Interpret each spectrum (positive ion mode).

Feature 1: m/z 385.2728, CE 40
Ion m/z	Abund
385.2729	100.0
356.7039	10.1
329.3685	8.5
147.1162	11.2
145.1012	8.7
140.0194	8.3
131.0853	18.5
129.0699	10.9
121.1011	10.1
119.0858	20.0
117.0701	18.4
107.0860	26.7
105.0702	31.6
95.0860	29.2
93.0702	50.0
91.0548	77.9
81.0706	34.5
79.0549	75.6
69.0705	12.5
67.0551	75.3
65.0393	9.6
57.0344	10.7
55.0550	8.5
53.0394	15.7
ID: Fragments: 91.0548 C7H7+, 79.0549 C6H7+, 67.0551 C5H7+. Composition C25H37O3+; not identified further. Estimated probability 0.99. RT = 6.4 min

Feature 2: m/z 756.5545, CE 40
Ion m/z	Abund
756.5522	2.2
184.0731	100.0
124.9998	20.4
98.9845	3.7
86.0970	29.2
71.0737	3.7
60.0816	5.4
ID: phosphatidylcholine; PC 34:3; C42H78NO8P; [M+H]+. Only the total of carbons and double bonds is known. RT = 6.1 min

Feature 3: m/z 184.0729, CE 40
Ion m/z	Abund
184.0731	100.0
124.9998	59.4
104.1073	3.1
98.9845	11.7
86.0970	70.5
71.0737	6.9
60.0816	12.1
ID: Peaks explained: 124.9998 C2H6O4P+, 98.9845 H4O4P+, 86.0970 C5H12N+, 60.0816 C3H10N+. Composition C5H15NO4P+; not identified further. Estimated probability 1.00. RT = 6.3 min

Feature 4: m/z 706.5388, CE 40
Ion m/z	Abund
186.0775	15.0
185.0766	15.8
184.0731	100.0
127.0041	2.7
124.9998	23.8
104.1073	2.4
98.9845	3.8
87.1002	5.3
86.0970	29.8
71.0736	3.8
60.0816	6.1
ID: C38H77NO8P+; most likely C38H76NO8P as [M+H]+. No structure assigned. Estimated probability 0.96. RT = 6.3 min

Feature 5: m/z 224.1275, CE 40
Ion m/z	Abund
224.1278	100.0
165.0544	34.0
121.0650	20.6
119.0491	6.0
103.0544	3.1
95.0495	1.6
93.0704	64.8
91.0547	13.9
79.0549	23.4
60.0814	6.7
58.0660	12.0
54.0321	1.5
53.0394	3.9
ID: Composition C12H18NO3+; not identified further. Estimated probability 1.00. RT = 6.4 min.
Candidates for C12H18NO3 [M]+, with the chance of each: tyrosine betaine, C[N+](C)(C)C(Cc1ccc(O)cc1)C(=O)O 0.10 | C[N+](C)(C)CC(OC(=O)O)c1ccccc1 (in silico) 0.05 | something else 0.85

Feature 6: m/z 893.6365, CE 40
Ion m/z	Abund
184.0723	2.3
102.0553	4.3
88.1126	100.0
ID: Not annotated. RT = 6.2 min

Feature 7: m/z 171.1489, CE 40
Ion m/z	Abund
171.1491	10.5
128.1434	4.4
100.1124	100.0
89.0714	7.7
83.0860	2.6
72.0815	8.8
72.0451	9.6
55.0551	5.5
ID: Main product ions: 128.1434 C8H18N+, 100.1124 C6H14N+, 89.0714 C3H9N2O+, 72.0815 C4H10N+, 72.0451 C3H6NO+, 55.0551 C4H7+. C9H19N2O+; most likely C9H18N2O as [M+H]+. No structure assigned. Estimated probability 0.93. RT = 6.2 min.
Candidates for C9H18N2O [M+H]+, with the chance of each: 3-amino-N-cyclohexylpropanamide, NCCC(=O)NC1CCCCC1 0.04 | 1-Cyclohexyl-3-ethylurea, CCNC(=O)NC1CCCCC1 0.04 | 2-amino-N-cyclohexylpropanamide, CC(N)C(=O)NC1CCCCC1 0.03 | something else 0.89

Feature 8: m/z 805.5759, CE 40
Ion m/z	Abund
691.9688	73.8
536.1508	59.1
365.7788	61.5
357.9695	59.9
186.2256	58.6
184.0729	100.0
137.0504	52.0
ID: No annotation. RT = 6.3 min

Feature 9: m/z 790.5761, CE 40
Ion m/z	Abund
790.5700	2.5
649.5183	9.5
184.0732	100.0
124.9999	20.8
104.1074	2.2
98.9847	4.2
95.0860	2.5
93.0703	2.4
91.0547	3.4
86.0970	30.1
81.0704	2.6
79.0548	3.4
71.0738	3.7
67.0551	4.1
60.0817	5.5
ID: Fragment formulas: 184.0732 C5H15NO4P+, 124.9999 C2H6O4P+, 86.0970 C5H12N+, 60.0817 C3H10N+. Level 3: PC O-38:7 | C46H80NO7P | [M+H]+. RT = 6.4 min

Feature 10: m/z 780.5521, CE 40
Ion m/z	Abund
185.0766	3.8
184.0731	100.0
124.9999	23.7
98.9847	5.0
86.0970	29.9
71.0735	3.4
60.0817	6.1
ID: Fragments are those of a phosphatidylcholine. Mass fits PC 36:5, C44H78NO8P, as [M+H]+. RT = 6.4 min

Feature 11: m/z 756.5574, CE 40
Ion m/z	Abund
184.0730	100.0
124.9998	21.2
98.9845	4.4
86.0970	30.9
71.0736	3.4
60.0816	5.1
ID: phosphatidylcholine; PC 34:3; C42H78NO8P; [M+H]+. RT = 6.4 min

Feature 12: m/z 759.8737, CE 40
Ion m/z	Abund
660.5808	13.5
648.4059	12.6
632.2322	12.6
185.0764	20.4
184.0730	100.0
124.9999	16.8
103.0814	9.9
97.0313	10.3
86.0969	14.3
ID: No confident match or formula. RT = 6.4 min

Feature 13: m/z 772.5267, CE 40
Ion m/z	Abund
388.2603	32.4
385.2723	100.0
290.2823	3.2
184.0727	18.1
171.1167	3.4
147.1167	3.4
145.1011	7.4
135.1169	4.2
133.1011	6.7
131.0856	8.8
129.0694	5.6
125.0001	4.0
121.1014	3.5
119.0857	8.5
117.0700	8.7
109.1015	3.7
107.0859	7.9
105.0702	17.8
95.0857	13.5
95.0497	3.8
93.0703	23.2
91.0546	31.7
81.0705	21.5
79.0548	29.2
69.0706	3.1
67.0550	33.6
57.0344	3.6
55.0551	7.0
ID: Level 3: C45H74NO7P | [M+H]+ | PE O-40:9 or isomer. RT = 6.2 min

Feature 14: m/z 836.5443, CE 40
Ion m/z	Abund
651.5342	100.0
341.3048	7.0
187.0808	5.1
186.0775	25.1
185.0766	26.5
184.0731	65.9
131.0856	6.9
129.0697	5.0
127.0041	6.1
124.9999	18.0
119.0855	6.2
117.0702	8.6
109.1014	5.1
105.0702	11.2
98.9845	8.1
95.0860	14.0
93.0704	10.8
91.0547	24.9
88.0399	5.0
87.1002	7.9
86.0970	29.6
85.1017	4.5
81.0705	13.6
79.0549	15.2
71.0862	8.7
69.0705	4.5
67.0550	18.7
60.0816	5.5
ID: Fragments: 186.0775 C8H12NO4+, 95.0860 C7H11+, 91.0547 C7H7+, 81.0705 C6H9+, 79.0549 C6H7+, 67.0550 C5H7+. Level 3: PS 40:6 | C46H78NO10P | [M+H]+. RT = 6.4 min

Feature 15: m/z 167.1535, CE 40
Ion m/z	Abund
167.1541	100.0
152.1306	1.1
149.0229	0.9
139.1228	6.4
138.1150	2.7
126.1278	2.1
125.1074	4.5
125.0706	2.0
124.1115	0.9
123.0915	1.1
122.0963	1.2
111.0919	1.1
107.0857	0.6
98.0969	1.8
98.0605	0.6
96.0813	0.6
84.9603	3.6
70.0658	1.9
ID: Composition C10H19N2+; not identified further. Estimated probability 0.99. RT = 6.4 min

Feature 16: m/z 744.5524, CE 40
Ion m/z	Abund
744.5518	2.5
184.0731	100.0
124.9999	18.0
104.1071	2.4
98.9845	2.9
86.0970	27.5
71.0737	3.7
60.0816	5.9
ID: Main product ions: 184.0731 C5H15NO4P+, 124.9999 C2H6O4P+, 86.0970 C5H12N+, 60.0816 C3H10N+. Composition C41H79NO8P+; not identified further. Class: Glycerophospholipids. Estimated probability 0.99. RT = 6.4 min

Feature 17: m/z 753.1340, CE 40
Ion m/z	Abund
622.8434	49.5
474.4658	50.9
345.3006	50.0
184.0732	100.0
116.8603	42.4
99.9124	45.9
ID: Unassigned. RT = 6.3 min

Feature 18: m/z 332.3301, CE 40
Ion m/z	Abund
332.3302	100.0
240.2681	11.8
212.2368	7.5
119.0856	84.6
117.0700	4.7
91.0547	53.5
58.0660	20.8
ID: Best ion formula, uncertain: C23H42N+. Estimated probability 0.79. RT = 6.3 min

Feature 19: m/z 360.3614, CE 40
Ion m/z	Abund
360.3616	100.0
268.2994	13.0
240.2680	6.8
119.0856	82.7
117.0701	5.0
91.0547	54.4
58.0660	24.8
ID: Assigned ions: 268.2994 C18H38N+, 119.0856 C9H11+, 91.0547 C7H7+, 58.0660 C3H8N+. C25H46N+; most likely C25H46N as [M]+. No structure assigned. Class: Benzene and substituted derivatives. Estimated probability 0.97. RT = 6.3 min.
Candidates for C25H46N [M]+, with the chance of each: (4-ethylphenyl)methyl-dimethyl-tetradecylazanium, CCCCCCCCCCCCCC[N+](C)(C)Cc1ccc(CC)cc1 0.49 | Cetalkonium, CCCCCCCCCCCCCCCC[N+](C)(C)Cc1ccccc1 0.13 | something else 0.38

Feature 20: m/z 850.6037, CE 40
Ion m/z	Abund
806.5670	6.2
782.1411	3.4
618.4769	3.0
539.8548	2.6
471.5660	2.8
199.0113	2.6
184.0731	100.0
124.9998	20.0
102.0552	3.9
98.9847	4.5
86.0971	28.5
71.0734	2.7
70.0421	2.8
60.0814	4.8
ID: Not annotated. RT = 6.3 min

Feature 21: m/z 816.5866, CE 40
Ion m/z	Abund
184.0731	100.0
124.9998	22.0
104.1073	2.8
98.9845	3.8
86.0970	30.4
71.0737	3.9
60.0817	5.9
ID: Level 3: PC O-40:8 | C48H82NO7P | [M+H]+. RT = 6.4 min

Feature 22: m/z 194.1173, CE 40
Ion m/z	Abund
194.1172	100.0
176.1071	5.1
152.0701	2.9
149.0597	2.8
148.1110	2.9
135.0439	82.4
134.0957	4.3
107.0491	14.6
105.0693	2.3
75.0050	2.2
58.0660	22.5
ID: Unassigned. RT = 6.2 min

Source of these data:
Organism or sample type: Mus musculus
MS platform: Thermo Q Exactive Plus Orbitrap
Time: 3 days post-surgery
Genotype: Fgf21 floxed control (wild type)
Method: positive ion mode, reversed phase C18
Material: heart
Treatment: sham surgery (control)
Run details: surgery: Sham
Project: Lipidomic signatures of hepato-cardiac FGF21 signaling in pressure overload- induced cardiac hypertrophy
